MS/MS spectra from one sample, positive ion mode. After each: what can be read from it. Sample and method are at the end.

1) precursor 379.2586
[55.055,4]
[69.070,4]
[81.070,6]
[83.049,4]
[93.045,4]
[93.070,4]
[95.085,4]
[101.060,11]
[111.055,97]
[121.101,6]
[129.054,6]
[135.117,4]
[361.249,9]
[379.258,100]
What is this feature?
Ion formula probably C21H35N2O4+. Observed at 5.4 min.
Assigned peaks: 379.258 precursor; 361.249 C21H33N2O3+; 129.054 C6H9O3+; 121.101 C9H13+; 111.055 C5H7N2O+; 101.060 C5H9O2+; 95.085 C7H11+; 93.070 C7H9+; 93.045 C5H5N2+; 83.049 C5H7O+; 81.070 C6H9+; 69.070 C5H9+; 55.055 C4H7+

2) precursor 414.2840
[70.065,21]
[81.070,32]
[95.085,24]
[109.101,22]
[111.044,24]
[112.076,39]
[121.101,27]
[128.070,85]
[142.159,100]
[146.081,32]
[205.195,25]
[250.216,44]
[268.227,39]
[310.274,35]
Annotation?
Ion formula probably C22H40NO6+. Observed at 5.4 min.
Assigned peaks: 310.274 C19H36NO2+; 268.227 C16H30NO2+; 250.216 C16H28NO+; 205.195 C15H25+; 146.081 C6H12NO3+; 142.159 C9H20N+; 128.070 C6H10NO2+; 121.101 C9H13+; 112.076 C6H10NO+; 111.044 C6H7O2+; 109.101 C8H13+; 95.085 C7H11+; 81.070 C6H9+; 70.065 C4H8N+
Candidates for C22H36O6 [M+NH4]+, with the chance of each: Rollicosin, CC1C=C(CC(O)CCCCCCCCCCC(O)C2CCC(=O)O2)C(=O)O1 (0.14); something else (0.86)

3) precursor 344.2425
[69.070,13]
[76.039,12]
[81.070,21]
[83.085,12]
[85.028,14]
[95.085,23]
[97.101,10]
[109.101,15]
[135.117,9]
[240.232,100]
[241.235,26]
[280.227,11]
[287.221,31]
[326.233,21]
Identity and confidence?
Composition C18H34NO5+; not identified further. Observed at 5.4 min.
Assigned peaks: 326.233 C18H32NO4+; 287.221 C16H31O4+; 280.227 C17H30NO2+; 240.232 C15H30NO+; 135.117 C10H15+; 109.101 C8H13+; 97.101 C7H13+; 95.085 C7H11+; 85.028 C4H5O2+; 83.085 C6H11+; 81.070 C6H9+; 69.070 C5H9+

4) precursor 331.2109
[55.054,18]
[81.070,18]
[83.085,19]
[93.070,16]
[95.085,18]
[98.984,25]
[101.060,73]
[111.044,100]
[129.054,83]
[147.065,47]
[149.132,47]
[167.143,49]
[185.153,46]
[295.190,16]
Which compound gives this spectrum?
Likely formula C17H30O6 ([M+H]+, ion C17H31O6+). Observed at 5.4 min.
Assigned peaks: 295.190 C17H27O4+; 185.153 C11H21O2+; 167.143 C11H19O+; 149.132 C11H17+; 147.065 C6H11O4+; 129.054 C6H9O3+; 111.044 C6H7O2+; 101.060 C5H9O2+; 95.085 C7H11+; 93.070 C7H9+; 83.085 C6H11+; 81.070 C6H9+; 55.054 C4H7+
Candidates for C17H30O6 [M+H]+, with the chance of each: O=C(O)CCCCCCCCCCOC(=O)CCCCC(=O)O (in silico) (0.08); CCCCCCCCC(CC(=O)O)OC(=O)CCCCC(=O)O (in silico) (0.03); something else (0.89)

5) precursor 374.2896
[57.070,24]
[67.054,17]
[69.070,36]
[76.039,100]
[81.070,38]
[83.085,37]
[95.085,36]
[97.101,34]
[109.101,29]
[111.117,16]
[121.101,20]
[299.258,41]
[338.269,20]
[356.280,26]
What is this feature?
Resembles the [M+H]+ spectrum of 3-hydroxyhexadecanoyl glycine (CCCCCCCCCCCCCC(O)CC(=O)NCC(=O)O, m/z 330.2639); the precursor differs by +C2H4O. Ion C20H40NO5+, neutral C20H39NO5. The scaffold is a hypothesis. Observed at 5.4 min.
Assigned peaks: 356.280 C20H38NO4+; 121.101 C9H13+; 111.117 C8H15+; 109.101 C8H13+; 97.101 C7H13+; 95.085 C7H11+; 83.085 C6H11+; 81.070 C6H9+; 76.039 C2H6NO2+; 69.070 C5H9+; 67.054 C5H7+; 57.070 C4H9+

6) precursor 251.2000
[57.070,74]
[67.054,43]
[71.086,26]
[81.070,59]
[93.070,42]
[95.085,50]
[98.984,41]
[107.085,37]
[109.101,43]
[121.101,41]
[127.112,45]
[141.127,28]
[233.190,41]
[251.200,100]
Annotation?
Composition C16H27O2+; not identified further. Observed at 5.4 min.
Assigned peaks: 251.200 precursor; 233.190 C16H25O+; 141.127 C9H17O+; 127.112 C8H15O+; 121.101 C9H13+; 109.101 C8H13+; 107.085 C8H11+; 95.085 C7H11+; 93.070 C7H9+; 81.070 C6H9+; 71.086 C5H11+; 67.054 C5H7+; 57.070 C4H9+

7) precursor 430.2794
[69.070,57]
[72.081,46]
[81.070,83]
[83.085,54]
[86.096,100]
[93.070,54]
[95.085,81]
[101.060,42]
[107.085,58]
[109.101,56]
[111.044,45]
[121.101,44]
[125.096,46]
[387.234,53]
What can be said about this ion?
Likely formula C22H39NO7 ([M+H]+, ion C22H40NO7+). Observed at 5.5 min.
Assigned peaks: 125.096 C8H13O+; 121.101 C9H13+; 111.044 C6H7O2+; 109.101 C8H13+; 107.085 C8H11+; 101.060 C5H9O2+; 95.085 C7H11+; 93.070 C7H9+; 86.096 C5H12N+; 83.085 C6H11+; 81.070 C6H9+; 72.081 C4H10N+; 69.070 C5H9+

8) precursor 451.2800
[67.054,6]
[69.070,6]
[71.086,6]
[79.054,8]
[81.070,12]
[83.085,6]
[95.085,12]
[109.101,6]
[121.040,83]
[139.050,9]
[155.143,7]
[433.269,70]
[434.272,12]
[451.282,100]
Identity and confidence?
Ion formula probably C24H39N2O6+. Observed at 5.5 min.
Assigned peaks: 451.282 precursor; 433.269 C24H37N2O5+; 155.143 C10H19O+; 139.050 C6H7N2O2+; 121.040 C6H5N2O+; 109.101 C8H13+; 95.085 C7H11+; 83.085 C6H11+; 81.070 C6H9+; 79.054 C6H7+; 71.086 C5H11+; 69.070 C5H9+; 67.054 C5H7+

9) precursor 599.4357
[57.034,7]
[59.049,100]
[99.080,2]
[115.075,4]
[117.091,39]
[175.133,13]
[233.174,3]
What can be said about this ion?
Putatively PPG (10) (C30H62O11, [M+H]+): CC(O)COC(C)COC(C)COC(C)COC(C)COC(C)COC(C)COC(C)COC(C)COC(C)CO. Belongs to Organic oxygen compounds > Organooxygen compounds. Observed at 5.5 min.
Assigned peaks: 233.174 C12H25O4+; 175.133 C9H19O3+; 117.091 C6H13O2+; 115.075 C6H11O2+; 99.080 C6H11O+; 59.049 C3H7O+; 57.034 C3H5O+

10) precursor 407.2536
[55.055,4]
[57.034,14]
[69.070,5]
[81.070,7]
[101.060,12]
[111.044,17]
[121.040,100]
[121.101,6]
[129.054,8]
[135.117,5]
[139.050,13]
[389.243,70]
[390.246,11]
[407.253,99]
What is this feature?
Likely formula C22H34N2O5 ([M+H]+, ion C22H35N2O5+). Observed at 5.5 min.
Assigned peaks: 407.253 precursor; 389.243 C22H33N2O4+; 139.050 C6H7N2O2+; 135.117 C10H15+; 129.054 C6H9O3+; 121.101 C9H13+; 121.040 C6H5N2O+; 111.044 C6H7O2+; 101.060 C5H9O2+; 81.070 C6H9+; 69.070 C5H9+; 57.034 C3H5O+; 55.055 C4H7+
Candidates for C22H34N2O5 [M+H]+, with the chance of each: O=C(O)CCCCCCCCCCCCCCC(=O)Nc1ncccc1C(=O)O (in silico) (0.18); something else (0.82)

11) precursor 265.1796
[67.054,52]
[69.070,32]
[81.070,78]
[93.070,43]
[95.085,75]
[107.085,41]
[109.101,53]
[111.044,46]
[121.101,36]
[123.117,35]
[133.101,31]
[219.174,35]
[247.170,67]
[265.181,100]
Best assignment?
Composition C16H25O3+; not identified further. Observed at 5.5 min.
Assigned peaks: 265.181 precursor; 247.170 C16H23O2+; 219.174 C15H23O+; 133.101 C10H13+; 123.117 C9H15+; 121.101 C9H13+; 111.044 C6H7O2+; 109.101 C8H13+; 107.085 C8H11+; 95.085 C7H11+; 93.070 C7H9+; 81.070 C6H9+; 69.070 C5H9+; 67.054 C5H7+

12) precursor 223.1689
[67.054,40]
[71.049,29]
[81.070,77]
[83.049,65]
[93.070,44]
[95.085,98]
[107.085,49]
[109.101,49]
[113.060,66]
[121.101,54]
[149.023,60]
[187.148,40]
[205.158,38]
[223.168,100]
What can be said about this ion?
Composition C14H23O2+; not identified further. Observed at 5.5 min.
Assigned peaks: 223.168 precursor; 205.158 C14H21O+; 187.148 C14H19+; 121.101 C9H13+; 113.060 C6H9O2+; 109.101 C8H13+; 107.085 C8H11+; 95.085 C7H11+; 93.070 C7H9+; 83.049 C5H7O+; 81.070 C6H9+; 71.049 C4H7O+; 67.054 C5H7+

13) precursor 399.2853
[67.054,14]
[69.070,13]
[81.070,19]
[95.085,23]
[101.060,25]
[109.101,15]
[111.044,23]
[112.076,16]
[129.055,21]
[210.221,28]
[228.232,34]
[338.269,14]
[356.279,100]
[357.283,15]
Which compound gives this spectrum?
Formula C21H38N2O5 ([M+H]+), rings plus double bonds: 4. No structure assigned. Observed at 5.5 min.
Assigned peaks: 356.279 C20H38NO4+; 338.269 C20H36NO3+; 228.232 C14H30NO+; 210.221 C14H28N+; 129.055 C6H9O3+; 112.076 C6H10NO+; 111.044 C6H7O2+; 109.101 C8H13+; 101.060 C5H9O2+; 95.085 C7H11+; 81.070 C6H9+; 69.070 C5H9+; 67.054 C5H7+

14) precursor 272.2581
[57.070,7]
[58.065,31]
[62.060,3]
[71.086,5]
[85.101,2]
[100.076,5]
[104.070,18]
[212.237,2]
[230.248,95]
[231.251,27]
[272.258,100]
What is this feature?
Composition C16H34NO2+; not identified further. Observed at 5.5 min.
Assigned peaks: 272.258 precursor; 230.248 C14H32NO+; 104.070 C4H10NO2+; 100.076 C5H10NO+; 71.086 C5H11+; 58.065 C3H8N+; 57.070 C4H9+
Candidates for C16H33NO2 [M+H]+, with the chance of each: N-dodecyl-N-(2-hydroxyethyl)acetamide, CCCCCCCCCCCCN(CCO)C(C)=O (0.33); 2-(Dodecyldimethylammonio)acetate, CCCCCCCCCCCC[N+](C)(C)CC(=O)[O-] (0.07); something else (0.60)

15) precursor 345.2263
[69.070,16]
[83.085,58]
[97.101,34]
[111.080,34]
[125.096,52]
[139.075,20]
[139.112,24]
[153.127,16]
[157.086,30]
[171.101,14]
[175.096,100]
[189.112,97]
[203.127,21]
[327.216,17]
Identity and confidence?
Likely formula C18H32O6 ([M+H]+, ion C18H33O6+). Observed at 5.5 min.
Assigned peaks: 327.216 C18H31O5+; 203.127 C10H19O4+; 189.112 C9H17O4+; 175.096 C8H15O4+; 171.101 C9H15O3+; 157.086 C8H13O3+; 153.127 C10H17O+; 139.112 C9H15O+; 139.075 C8H11O2+; 125.096 C8H13O+; 111.080 C7H11O+; 97.101 C7H13+; 83.085 C6H11+; 69.070 C5H9+
Candidates for C18H32O6 [M+H]+, with the chance of each: O=C(O)CCCCCCCCCOC(=O)CCCCCCC(=O)O (in silico) (0.10); something else (0.90)

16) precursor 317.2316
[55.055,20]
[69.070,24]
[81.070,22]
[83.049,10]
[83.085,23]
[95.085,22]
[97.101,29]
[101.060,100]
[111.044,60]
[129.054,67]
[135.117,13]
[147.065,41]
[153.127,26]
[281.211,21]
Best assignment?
Likely formula C17H32O5 ([M+H]+, ion C17H33O5+). Observed at 5.6 min.
Assigned peaks: 281.211 C17H29O3+; 153.127 C10H17O+; 147.065 C6H11O4+; 135.117 C10H15+; 129.054 C6H9O3+; 111.044 C6H7O2+; 101.060 C5H9O2+; 97.101 C7H13+; 95.085 C7H11+; 83.085 C6H11+; 83.049 C5H7O+; 81.070 C6H9+; 69.070 C5H9+; 55.055 C4H7+

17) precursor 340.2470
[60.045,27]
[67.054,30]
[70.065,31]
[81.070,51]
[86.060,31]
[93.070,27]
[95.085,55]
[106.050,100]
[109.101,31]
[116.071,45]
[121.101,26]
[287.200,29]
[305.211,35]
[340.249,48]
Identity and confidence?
Precursor ion composition C19H34NO4+; no structure assigned. Observed at 5.6 min.
Assigned peaks: 340.249 precursor; 305.211 C19H29O3+; 287.200 C19H27O2+; 121.101 C9H13+; 116.071 C5H10NO2+; 109.101 C8H13+; 106.050 C3H8NO3+; 95.085 C7H11+; 93.070 C7H9+; 86.060 C4H8NO+; 81.070 C6H9+; 70.065 C4H8N+; 67.054 C5H7+; 60.045 C2H6NO+

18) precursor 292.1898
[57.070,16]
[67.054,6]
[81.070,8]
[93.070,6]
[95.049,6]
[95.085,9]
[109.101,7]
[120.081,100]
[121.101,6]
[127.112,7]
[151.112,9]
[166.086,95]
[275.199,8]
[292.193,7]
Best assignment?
C17H25NO3, [M+H]+: Phe-C8:0 or an isomer (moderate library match). CCCCCCCC(=O)NC(Cc1ccccc1)C(=O)O. Observed at 5.6 min.
Assigned peaks: 292.193 precursor; 166.086 C9H12NO2+; 151.112 C10H15O+; 127.112 C8H15O+; 121.101 C9H13+; 120.081 C8H10N+; 109.101 C8H13+; 95.085 C7H11+; 95.049 C6H7O+; 93.070 C7H9+; 81.070 C6H9+; 67.054 C5H7+; 57.070 C4H9+

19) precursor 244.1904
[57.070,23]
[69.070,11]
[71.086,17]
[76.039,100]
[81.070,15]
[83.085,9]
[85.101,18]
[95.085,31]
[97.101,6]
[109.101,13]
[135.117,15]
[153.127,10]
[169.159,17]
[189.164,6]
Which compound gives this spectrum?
Tentative: N-Undecanoylglycine (C13H25NO3, [M+H]+), CCCCCCCCCCC(=O)NCC(=O)O, or a close isomer. Chain, branch and double-bond positions are not determined. Observed at 5.6 min.
Assigned peaks: 169.159 C11H21O+; 109.101 C8H13+; 97.101 C7H13+; 95.085 C7H11+; 85.101 C6H13+; 83.085 C6H11+; 81.070 C6H9+; 76.039 C2H6NO2+; 71.086 C5H11+; 69.070 C5H9+; 57.070 C4H9+

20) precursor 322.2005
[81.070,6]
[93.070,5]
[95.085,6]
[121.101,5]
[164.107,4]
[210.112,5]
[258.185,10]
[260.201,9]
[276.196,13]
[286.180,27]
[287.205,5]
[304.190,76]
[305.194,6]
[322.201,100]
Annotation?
Composition C18H28NO4+; not identified further. Observed at 5.6 min.
Assigned peaks: 322.201 precursor; 304.190 C18H26NO3+; 286.180 C18H24NO2+; 276.196 C17H26NO2+; 260.201 C17H26NO+; 258.185 C17H24NO+; 210.112 C11H16NO3+; 164.107 C10H14NO+; 121.101 C9H13+; 95.085 C7H11+; 93.070 C7H9+; 81.070 C6H9+

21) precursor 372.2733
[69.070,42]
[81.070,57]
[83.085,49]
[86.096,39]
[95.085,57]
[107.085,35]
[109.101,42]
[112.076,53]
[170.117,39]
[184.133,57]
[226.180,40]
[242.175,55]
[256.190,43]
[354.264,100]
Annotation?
Likely formula C20H37NO5 ([M+H]+, ion C20H38NO5+). Observed at 5.6 min.
Assigned peaks: 354.264 C20H36NO4+; 256.190 C14H26NO3+; 242.175 C13H24NO3+; 226.180 C13H24NO2+; 184.133 C10H18NO2+; 170.117 C9H16NO2+; 112.076 C6H10NO+; 109.101 C8H13+; 107.085 C8H11+; 95.085 C7H11+; 86.096 C5H12N+; 83.085 C6H11+; 81.070 C6H9+; 69.070 C5H9+

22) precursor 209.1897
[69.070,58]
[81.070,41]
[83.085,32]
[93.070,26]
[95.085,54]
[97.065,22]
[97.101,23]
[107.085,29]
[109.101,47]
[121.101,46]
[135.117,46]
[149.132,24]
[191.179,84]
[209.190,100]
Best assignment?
Composition C14H25O+; not identified further. Class: Fatty Acyls. Observed at 5.6 min.
Assigned peaks: 209.190 precursor; 191.179 C14H23+; 149.132 C11H17+; 135.117 C10H15+; 121.101 C9H13+; 109.101 C8H13+; 107.085 C8H11+; 97.101 C7H13+; 97.065 C6H9O+; 95.085 C7H11+; 93.070 C7H9+; 83.085 C6H11+; 81.070 C6H9+; 69.070 C5H9+

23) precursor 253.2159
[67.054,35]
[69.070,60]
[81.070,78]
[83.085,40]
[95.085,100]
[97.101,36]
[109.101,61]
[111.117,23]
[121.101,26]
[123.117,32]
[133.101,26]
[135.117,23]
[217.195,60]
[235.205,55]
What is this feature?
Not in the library, but it fragments like FA 18:1 offset by -30.0470 = -C2H6. That gives C16H28O2 ([M+H]+). The link is tentative. Observed at 5.6 min.
Assigned peaks: 235.205 C16H27O+; 217.195 C16H25+; 135.117 C10H15+; 133.101 C10H13+; 123.117 C9H15+; 121.101 C9H13+; 111.117 C8H15+; 109.101 C8H13+; 97.101 C7H13+; 95.085 C7H11+; 83.085 C6H11+; 81.070 C6H9+; 69.070 C5H9+; 67.054 C5H7+

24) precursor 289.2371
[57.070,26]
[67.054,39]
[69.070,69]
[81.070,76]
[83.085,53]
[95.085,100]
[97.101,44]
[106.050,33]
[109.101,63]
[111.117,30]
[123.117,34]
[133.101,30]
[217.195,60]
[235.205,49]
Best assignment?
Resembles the [M+H]+ spectrum of FA 16:1 (m/z 255.2319); the precursor differs by +H2O2. Formula C16H32O4, [M+H]+. The scaffold is a hypothesis. Observed at 5.6 min.
Assigned peaks: 123.117 C9H15+; 111.117 C8H15+; 109.101 C8H13+; 97.101 C7H13+; 95.085 C7H11+; 83.085 C6H11+; 81.070 C6H9+; 69.070 C5H9+; 67.054 C5H7+; 57.070 C4H9+

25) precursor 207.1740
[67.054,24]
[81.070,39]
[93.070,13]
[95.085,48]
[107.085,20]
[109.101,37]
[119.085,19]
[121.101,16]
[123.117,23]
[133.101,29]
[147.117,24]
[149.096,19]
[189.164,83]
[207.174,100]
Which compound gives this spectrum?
Composition C14H23O+; not identified further. Observed at 5.6 min.
Assigned peaks: 207.174 precursor; 189.164 C14H21+; 149.096 C10H13O+; 147.117 C11H15+; 133.101 C10H13+; 123.117 C9H15+; 121.101 C9H13+; 119.085 C9H11+; 109.101 C8H13+; 107.085 C8H11+; 95.085 C7H11+; 93.070 C7H9+; 81.070 C6H9+; 67.054 C5H7+

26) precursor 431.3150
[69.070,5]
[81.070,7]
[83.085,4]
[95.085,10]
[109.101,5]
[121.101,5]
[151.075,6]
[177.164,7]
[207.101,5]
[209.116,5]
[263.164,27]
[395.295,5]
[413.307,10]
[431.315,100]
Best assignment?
Composition C27H43O4+; not identified further. Observed at 5.6 min.
Assigned peaks: 431.315 precursor; 395.295 C27H39O2+; 263.164 C16H23O3+; 209.116 C12H17O3+; 207.101 C12H15O3+; 177.164 C13H21+; 151.075 C9H11O2+; 121.101 C9H13+; 109.101 C8H13+; 95.085 C7H11+; 83.085 C6H11+; 81.070 C6H9+; 69.070 C5H9+

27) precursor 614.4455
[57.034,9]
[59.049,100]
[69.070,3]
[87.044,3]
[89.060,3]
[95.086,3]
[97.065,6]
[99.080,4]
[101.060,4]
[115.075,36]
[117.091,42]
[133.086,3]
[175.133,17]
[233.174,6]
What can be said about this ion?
Likely formula C30H60O11 ([M+NH4]+, ion C30H64NO11+). Class: Organooxygen compounds. Observed at 5.7 min.
Assigned peaks: 233.174 C12H25O4+; 175.133 C9H19O3+; 117.091 C6H13O2+; 115.075 C6H11O2+; 97.065 C6H9O+; 59.049 C3H7O+; 57.034 C3H5O+
Candidates for C30H60O11 [M+NH4]+, with the chance of each: CC(O)COC(C)COC(C)COC(C)COC(C)COC(C)COC(C)COC(C)COC(C)COCC1CO1 (in silico) (0.16); CC(CO)OCC(C)OCC(C)OCC(C)OCC(C)OCC(C)OCC(C)OCC(C)OCC(C)OCC1CO1 (in silico) (0.06); something else (0.78)

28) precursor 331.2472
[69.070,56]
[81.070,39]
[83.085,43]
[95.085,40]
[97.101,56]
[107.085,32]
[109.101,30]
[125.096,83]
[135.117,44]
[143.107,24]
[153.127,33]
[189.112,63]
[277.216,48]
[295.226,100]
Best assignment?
Likely formula C18H34O5 ([M+H]+, ion C18H35O5+). Observed at 5.7 min.
Assigned peaks: 295.226 C18H31O3+; 277.216 C18H29O2+; 189.112 C9H17O4+; 153.127 C10H17O+; 143.107 C8H15O2+; 135.117 C10H15+; 125.096 C8H13O+; 109.101 C8H13+; 107.085 C8H11+; 97.101 C7H13+; 95.085 C7H11+; 83.085 C6H11+; 81.070 C6H9+; 69.070 C5H9+

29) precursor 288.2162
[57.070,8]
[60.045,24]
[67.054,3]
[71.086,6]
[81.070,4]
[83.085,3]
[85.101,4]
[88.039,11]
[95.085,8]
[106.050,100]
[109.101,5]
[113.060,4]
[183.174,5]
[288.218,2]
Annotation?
[M+H]+ of C15H29NO4; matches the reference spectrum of CCCCCCCCCCCC(=O)NC(CO)C(=O)O. Branching and double-bond position are not determined by this spectrum. Observed at 5.7 min.
Assigned peaks: 288.218 precursor; 183.174 C12H23O+; 113.060 C6H9O2+; 109.101 C8H13+; 106.050 C3H8NO3+; 95.085 C7H11+; 88.039 C3H6NO2+; 85.101 C6H13+; 83.085 C6H11+; 81.070 C6H9+; 71.086 C5H11+; 67.054 C5H7+; 60.045 C2H6NO+; 57.070 C4H9+

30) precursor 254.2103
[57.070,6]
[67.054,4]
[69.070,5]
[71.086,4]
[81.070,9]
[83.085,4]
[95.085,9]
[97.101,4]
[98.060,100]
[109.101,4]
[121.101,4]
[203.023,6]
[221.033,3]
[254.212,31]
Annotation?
Composition C15H28NO2+; not identified further. Observed at 5.7 min.
Assigned peaks: 254.212 precursor; 121.101 C9H13+; 109.101 C8H13+; 98.060 C5H8NO+; 95.085 C7H11+; 83.085 C6H11+; 81.070 C6H9+; 69.070 C5H9+; 57.070 C4H9+

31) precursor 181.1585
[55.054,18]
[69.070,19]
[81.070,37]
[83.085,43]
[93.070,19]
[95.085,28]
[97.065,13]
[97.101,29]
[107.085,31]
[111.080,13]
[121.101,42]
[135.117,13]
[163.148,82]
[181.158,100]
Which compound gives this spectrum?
Composition C12H21O+; not identified further. May be an in-source fragment. Observed at 5.7 min.
Assigned peaks: 181.158 precursor; 163.148 C12H19+; 135.117 C10H15+; 121.101 C9H13+; 111.080 C7H11O+; 107.085 C8H11+; 97.101 C7H13+; 97.065 C6H9O+; 95.085 C7H11+; 93.070 C7H9+; 83.085 C6H11+; 81.070 C6H9+; 69.070 C5H9+; 55.054 C4H7+

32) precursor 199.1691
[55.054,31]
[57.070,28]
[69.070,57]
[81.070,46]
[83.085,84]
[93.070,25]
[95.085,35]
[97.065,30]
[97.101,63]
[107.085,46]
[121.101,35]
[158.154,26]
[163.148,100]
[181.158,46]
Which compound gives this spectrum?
Composition C12H23O2+; not identified further. May be an in-source fragment. Observed at 5.7 min.
Assigned peaks: 181.158 C12H21O+; 163.148 C12H19+; 121.101 C9H13+; 107.085 C8H11+; 97.101 C7H13+; 97.065 C6H9O+; 95.085 C7H11+; 93.070 C7H9+; 83.085 C6H11+; 81.070 C6H9+; 69.070 C5H9+; 57.070 C4H9+; 55.054 C4H7+

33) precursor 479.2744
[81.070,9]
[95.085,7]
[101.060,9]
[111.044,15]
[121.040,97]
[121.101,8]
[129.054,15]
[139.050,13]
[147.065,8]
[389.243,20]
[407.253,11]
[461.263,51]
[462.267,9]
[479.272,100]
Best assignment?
Formula only (level 4): C25H38N2O7, [M+H]+. Observed at 5.7 min.
Assigned peaks: 479.272 precursor; 461.263 C25H37N2O6+; 407.253 C22H35N2O5+; 389.243 C22H33N2O4+; 147.065 C6H11O4+; 139.050 C6H7N2O2+; 129.054 C6H9O3+; 121.101 C9H13+; 121.040 C6H5N2O+; 111.044 C6H7O2+; 101.060 C5H9O2+; 95.085 C7H11+; 81.070 C6H9+

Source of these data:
Source given for the study: built environment
MS platform: Q Exactive
Preparation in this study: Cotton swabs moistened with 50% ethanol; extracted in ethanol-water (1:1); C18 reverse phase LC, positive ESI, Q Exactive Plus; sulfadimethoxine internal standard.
Setting: research building
Extract: 50% ethanol
Method: C18 positive ESI Q Exactive Plus
Surface location: door_handle_lab
Material: metal surface swab
Project: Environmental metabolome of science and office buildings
Tags: built environment
Repository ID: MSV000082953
